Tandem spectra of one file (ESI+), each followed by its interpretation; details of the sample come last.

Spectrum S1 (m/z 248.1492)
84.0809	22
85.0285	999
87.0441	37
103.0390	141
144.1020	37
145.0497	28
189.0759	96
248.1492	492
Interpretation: Lipid: CAR 4:0;O (C11H21NO5, [M+H]+). tR 101 s.

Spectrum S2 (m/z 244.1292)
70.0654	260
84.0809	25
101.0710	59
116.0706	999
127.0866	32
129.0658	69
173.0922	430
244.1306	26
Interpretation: Peaks explained: 173.0922 C7H13N2O3+, 129.0658 C5H9N2O2+, 116.0706 C5H10NO2+, 70.0654 C4H8N+. Ion C10H18N3O4+, likely [M+H]+ of C10H17N3O4; structure open. tR 103 s.
Chance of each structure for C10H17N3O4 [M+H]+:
  alanylglycyl-proline, CC(N)C(=O)NCC(=O)N1CCCC1C(=O)O: 30%
  CC(N)C(=O)NCC(=O)OC(=O)C1CCCN1: 3%
  CC(N)C(=O)N(CC(=O)O)C(=O)C1CCCN1: 3%
  not listed: 64%

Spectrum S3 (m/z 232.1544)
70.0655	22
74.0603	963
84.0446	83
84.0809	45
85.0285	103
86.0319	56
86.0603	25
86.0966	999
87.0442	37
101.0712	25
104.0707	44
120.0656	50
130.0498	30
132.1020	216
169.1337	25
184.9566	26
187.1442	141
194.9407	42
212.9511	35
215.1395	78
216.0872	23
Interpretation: Main product ions: 132.1020 C6H14NO2+, 86.0966 C5H12N+, 85.0285 C4H5O2+, 74.0603 C3H8NO+. Ion formula C11H22NO4+; adduct and structure open. tR 106 s.

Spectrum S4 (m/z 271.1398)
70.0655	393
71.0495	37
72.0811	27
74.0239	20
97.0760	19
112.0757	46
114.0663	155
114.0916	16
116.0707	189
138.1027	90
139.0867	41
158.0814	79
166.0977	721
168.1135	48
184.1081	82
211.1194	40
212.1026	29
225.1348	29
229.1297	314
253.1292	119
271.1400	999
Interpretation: Peaks explained: 166.0977 C8H12N3O+, 70.0655 C4H8N+. Ion C11H19N4O4+, likely [M+H]+ of C11H18N4O4; structure open. tR 108 s.
Chance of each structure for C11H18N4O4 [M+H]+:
  CC(=O)NC(CCCN=C1NC(=O)C(C)N1)C(=O)O (in silico): 20%
  not listed: 80%

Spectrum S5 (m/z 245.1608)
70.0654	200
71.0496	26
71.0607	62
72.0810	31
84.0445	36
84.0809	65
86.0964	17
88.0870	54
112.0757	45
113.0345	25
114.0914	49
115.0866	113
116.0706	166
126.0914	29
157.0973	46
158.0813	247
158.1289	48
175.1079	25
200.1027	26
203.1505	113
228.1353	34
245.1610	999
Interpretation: Ion C10H21N4O3+, likely [M+H]+ of C10H20N4O3; structure open. Likely class: Carboxylic acids and derivatives. tR 108 s.
Chance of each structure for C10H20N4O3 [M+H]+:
  CC(=O)NC(CCCNC(=N)N(C)C)C(=O)O (in silico): 10%
  CN=C(NC)NCCCC(NC(C)=O)C(=O)O (in silico): 4%
  not listed: 86%

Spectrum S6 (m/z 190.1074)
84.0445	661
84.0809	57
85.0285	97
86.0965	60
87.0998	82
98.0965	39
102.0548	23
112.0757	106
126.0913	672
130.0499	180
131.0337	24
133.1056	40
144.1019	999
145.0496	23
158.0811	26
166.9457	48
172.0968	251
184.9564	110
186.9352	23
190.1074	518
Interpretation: [M+H]+ of C8H15NO4; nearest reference CCCNC(CCC(=O)O)C(=O)O, or a close isomer. tR 109 s.

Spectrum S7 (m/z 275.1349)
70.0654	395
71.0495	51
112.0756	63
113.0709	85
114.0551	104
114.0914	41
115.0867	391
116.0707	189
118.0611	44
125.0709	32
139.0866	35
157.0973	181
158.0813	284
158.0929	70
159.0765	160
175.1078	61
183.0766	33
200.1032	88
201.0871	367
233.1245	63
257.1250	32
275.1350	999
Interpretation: Ion C10H19N4O5+, likely [M+H]+ of C10H18N4O5; structure open. Likely class: Carboxylic acids and derivatives. tR 110 s.

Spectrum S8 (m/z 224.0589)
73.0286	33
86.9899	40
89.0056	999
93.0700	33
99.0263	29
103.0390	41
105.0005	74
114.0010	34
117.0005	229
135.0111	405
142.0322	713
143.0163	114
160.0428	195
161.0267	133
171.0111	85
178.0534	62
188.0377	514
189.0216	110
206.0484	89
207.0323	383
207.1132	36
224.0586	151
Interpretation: Assigned ions: 188.0377 C7H10NO3S+, 142.0322 C6H8NOS+, 135.0111 C4H7O3S+, 89.0056 C3H5OS+. Ion C7H14NO5S+, likely [M+H]+ of C7H13NO5S; structure open. tR 114 s.
Chance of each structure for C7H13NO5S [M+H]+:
  NC(CSC(CCO)C(=O)O)C(=O)O (in silico): 19%
  NC(CSCCC(O)C(=O)O)C(=O)O: 14%
  not listed: 67%

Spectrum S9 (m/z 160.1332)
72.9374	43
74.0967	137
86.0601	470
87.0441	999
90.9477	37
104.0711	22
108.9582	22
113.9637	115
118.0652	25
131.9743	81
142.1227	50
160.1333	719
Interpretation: Fragments: 142.1227 C8H16NO+, 87.0441 C4H7O2+, 86.0601 C4H8NO+, 74.0967 C4H12N+. Ion formula C8H18NO2+; adduct and structure open. tR 115 s.

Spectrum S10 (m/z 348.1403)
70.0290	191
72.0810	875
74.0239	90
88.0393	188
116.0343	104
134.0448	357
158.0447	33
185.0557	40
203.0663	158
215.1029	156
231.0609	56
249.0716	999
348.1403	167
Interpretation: Ion C13H22N3O8+, likely [M+H]+ of C13H21N3O8; structure open. tR 116 s.
Chance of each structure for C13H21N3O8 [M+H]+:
  Val-Asp-Asp, CC(C)C(N)C(=O)NC(CC(=O)O)C(=O)NC(CC(=O)O)C(=O)O: 30%
  CC(C)C(N)C(=O)NC(CC(=O)NC(CC(=O)O)C(=O)O)C(=O)O (in silico): 4%
  not listed: 66%

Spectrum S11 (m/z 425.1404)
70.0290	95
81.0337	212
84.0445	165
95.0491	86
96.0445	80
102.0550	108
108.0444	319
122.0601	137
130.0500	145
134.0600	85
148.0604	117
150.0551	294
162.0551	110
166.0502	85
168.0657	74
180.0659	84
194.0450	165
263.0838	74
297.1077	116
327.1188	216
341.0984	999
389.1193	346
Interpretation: Best ion formula, uncertain: C15H25N2O12+. tR 136 s.

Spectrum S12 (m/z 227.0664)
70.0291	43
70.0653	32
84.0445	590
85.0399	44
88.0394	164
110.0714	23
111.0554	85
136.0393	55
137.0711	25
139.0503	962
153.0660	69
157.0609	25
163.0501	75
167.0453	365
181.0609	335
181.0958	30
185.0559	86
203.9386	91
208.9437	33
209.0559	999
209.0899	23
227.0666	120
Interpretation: Ion formula C9H11N2O5+; adduct and structure open. tR 142 s.

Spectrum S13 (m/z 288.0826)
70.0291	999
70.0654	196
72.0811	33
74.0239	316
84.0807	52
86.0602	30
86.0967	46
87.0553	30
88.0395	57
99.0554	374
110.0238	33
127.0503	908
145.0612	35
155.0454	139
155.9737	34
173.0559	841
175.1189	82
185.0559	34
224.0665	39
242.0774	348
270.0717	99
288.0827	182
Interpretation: Ion formula C10H14N3O7+; adduct and structure open. tR 143 s.

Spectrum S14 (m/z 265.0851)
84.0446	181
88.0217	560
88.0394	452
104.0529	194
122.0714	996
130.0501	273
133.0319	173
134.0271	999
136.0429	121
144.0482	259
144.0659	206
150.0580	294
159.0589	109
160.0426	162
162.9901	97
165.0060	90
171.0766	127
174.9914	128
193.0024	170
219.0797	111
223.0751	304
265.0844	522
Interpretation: Assigned ions: 134.0271 C4H8NO2S+, 88.0217 C3H6NS+. Ion C9H17N2O5S+, likely [M+H]+ of C9H16N2O5S; structure open. tR 148 s.

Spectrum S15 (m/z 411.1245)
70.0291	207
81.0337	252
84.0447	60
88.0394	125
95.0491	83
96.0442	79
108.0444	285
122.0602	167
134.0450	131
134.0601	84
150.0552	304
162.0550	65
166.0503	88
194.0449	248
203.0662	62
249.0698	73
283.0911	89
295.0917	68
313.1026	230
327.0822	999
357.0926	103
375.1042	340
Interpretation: Assigned ions: 375.1042 C14H19N2O10+, 327.0822 C13H15N2O8+, 150.0552 C8H8NO2+, 108.0444 C6H6NO+. Ion C14H23N2O12+, likely [M+H]+ of C14H22N2O12; structure open. tR 148 s.

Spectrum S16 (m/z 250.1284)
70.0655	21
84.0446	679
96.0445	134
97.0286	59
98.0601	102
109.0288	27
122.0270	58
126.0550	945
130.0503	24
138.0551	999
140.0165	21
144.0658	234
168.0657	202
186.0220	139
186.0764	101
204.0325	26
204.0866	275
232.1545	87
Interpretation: Ion C10H20NO6+, likely [M+H]+ of C10H19NO6; structure open. Likely class: Organooxygen compounds. tR 148 s.
Chance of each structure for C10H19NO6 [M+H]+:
  CCOC1OC(CO)C(O)C(O)C1NC(C)=O: 54%
  not listed: 46%

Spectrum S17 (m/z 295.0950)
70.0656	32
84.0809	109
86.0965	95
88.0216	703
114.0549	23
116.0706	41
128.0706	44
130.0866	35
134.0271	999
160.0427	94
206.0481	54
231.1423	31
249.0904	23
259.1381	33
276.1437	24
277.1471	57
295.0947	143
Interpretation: Fragment formulas: 134.0271 C4H8NO2S+, 88.0216 C3H6NS+, 84.0809 C5H10N+. Formula only (level 4): C10H18N2O6S, [M+H]+. tR 163 s.

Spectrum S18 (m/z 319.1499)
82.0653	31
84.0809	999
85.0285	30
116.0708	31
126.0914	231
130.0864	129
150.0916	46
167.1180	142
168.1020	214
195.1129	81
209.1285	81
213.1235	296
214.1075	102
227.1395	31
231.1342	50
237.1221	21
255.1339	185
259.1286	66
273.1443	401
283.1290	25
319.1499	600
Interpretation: Ion C13H23N2O7+, likely [M+H]+ of C13H22N2O7; structure open. tR 186 s.
Chance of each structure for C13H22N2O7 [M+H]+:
  CC(=O)NC(CCCCNC(CCC(=O)O)C(=O)O)C(=O)O (in silico): 20%
  CC(=O)NCCCCC(NC(CCC(=O)O)C(=O)O)C(=O)O (in silico): 4%
  not listed: 76%

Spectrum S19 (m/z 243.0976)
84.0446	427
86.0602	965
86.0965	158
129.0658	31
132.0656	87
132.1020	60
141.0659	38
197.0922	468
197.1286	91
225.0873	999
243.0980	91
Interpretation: Main product ions: 225.0873 C10H13N2O4+, 197.0922 C9H13N2O3+, 86.0602 C4H8NO+, 84.0446 C4H6NO+. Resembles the [M+H]+ spectrum of PyroGlu-Pro (O=C1CCC(C(=O)N2CCCC2C(=O)O)N1, m/z 227.1026); the precursor differs by +O. 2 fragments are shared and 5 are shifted. So [M+H]+ of C10H14N2O5. The link is tentative. tR 196 s.

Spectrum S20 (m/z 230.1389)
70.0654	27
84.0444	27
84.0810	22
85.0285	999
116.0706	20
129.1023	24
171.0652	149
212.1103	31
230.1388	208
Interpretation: Lipid: CAR 4:1 (C11H19NO4, [M+H]+). Double-bond position and branching are not determined. tR 199 s.

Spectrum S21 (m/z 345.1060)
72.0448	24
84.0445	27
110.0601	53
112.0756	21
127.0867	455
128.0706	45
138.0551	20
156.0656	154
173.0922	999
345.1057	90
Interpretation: Ion C10H22N2O9P+, likely [M+H]+ of C10H21N2O9P; structure open. tR 215 s.
Chance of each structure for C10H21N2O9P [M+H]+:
  NC(CCC(=O)NCCOP(=O)(O)OCC(O)CO)C(=O)O (in silico): 21%
  not listed: 79%

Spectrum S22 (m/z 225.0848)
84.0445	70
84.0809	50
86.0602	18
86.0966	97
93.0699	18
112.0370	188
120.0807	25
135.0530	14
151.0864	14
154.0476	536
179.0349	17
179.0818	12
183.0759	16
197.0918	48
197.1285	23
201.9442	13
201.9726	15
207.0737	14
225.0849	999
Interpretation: Ion C8H14N2NaO4+, likely [M+Na]+ of C8H14N2O4; structure open. tR 232 s.
Chance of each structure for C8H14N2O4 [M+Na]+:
  Hydroxyprolyl-Alanine, CC(NC(=O)C1CC(O)CN1)C(=O)O: 41%
  2-[[(2S)-2-acetamidopropanoyl]amino]propanoic acid, CC(=O)NC(C)C(=O)NC(C)C(=O)O: 4%
  not listed: 55%

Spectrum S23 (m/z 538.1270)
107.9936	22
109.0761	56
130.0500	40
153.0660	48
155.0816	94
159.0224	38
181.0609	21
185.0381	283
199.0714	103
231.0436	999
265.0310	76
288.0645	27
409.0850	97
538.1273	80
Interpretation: Ion C18H28N5O10S2+, likely [M+H]+ of C18H27N5O10S2; structure open. Likely class: Carboxylic acids and derivatives. tR 249 s.

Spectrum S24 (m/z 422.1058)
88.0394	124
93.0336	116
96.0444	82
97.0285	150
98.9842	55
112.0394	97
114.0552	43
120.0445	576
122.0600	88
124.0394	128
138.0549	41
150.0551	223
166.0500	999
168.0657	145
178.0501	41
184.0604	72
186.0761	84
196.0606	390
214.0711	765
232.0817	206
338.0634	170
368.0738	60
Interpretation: Level 4: C12H25NO13P+. tR 250 s.

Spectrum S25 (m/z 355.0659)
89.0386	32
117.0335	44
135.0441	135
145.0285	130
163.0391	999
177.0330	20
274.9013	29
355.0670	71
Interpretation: Fragments: 163.0391 C9H7O3+, 135.0441 C8H7O2+. Ion formula C15H15O10+; adduct and structure open. tR 253 s.

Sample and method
Organism or sample type: Penicillium
Instrument: Q Exactive
Preparation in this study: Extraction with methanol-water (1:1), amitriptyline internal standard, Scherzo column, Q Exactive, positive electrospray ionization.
Time: 1 week
Extract: methanol-water (1:1)
Method: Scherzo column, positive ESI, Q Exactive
Material: fungal Mycelia
Data set: Tomato Endophyte Positive Mode
Tags: Tomato, Endophyte
